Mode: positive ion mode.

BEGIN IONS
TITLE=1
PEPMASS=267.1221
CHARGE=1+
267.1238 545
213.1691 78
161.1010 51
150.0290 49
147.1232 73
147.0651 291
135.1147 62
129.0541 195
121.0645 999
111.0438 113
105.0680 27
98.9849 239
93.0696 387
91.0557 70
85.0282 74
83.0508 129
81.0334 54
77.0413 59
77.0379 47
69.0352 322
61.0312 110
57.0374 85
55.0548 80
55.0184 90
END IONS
Ion formula C14H19O5+; adduct and structure open. (p = 1.00). Retention time: 36 s.
Ranked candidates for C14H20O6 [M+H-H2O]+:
Cc1ccc(C2OC(CO)C(O)C(C(O)CO)O2)cc1: 0.06
Cc1ccc(C2OCC(O)C(C(O)C(O)CO)O2)cc1: 0.06
something else: 0.88

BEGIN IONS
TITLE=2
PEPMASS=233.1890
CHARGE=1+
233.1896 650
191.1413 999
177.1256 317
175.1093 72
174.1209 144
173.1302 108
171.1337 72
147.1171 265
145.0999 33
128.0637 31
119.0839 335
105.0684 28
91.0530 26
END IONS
Ion formula C16H25O+; adduct and structure open. (p = 0.99). Retention time: 43 s.

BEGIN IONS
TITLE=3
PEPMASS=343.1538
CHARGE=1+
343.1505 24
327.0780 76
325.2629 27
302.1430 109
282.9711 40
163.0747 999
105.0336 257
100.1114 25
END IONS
Ion formula C20H23O5+; adduct and structure open. Another ion of the same compound would help confirm this. (p = 0.91). Retention time: 57 s.

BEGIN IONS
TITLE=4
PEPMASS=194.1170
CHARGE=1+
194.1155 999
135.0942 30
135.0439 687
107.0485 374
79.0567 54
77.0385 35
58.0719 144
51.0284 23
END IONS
Ion formula C11H16NO2+; adduct and structure open. (p = 1.00). Retention time: 83 s.

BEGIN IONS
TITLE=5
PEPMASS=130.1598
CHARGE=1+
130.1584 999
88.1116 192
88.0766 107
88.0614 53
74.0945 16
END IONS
Ion formula C8H20N+; adduct and structure open. Class: Organonitrogen compounds. (p = 0.93). Retention time: 215 s.

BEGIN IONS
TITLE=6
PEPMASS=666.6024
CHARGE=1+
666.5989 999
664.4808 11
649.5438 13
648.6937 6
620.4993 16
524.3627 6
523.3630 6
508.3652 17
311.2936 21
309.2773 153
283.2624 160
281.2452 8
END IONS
C41H80NO5+; most likely C41H76O5 as [M+NH4]+. No structure assigned. (p = 0.93). Retention time: 420 s.

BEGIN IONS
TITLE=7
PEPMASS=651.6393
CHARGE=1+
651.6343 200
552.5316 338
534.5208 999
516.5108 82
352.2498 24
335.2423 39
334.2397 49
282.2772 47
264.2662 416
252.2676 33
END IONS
[M+NH4]+ of Cer 41:2;O2, C41H79NO3. (p = 0.91). Retention time: 429 s.

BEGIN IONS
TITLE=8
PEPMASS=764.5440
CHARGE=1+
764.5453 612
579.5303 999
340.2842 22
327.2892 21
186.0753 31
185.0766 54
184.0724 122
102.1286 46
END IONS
Fragments are those of a phosphatidylserine. Mass fits PS 34:0, C40H78NO10P, as [M+H]+. Retention time: 487 s.

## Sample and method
Preparation in this study: Serum lipid extraction.
Method: LC-QTOF positive mode
Run type: standard
Material: lipid standards
Project: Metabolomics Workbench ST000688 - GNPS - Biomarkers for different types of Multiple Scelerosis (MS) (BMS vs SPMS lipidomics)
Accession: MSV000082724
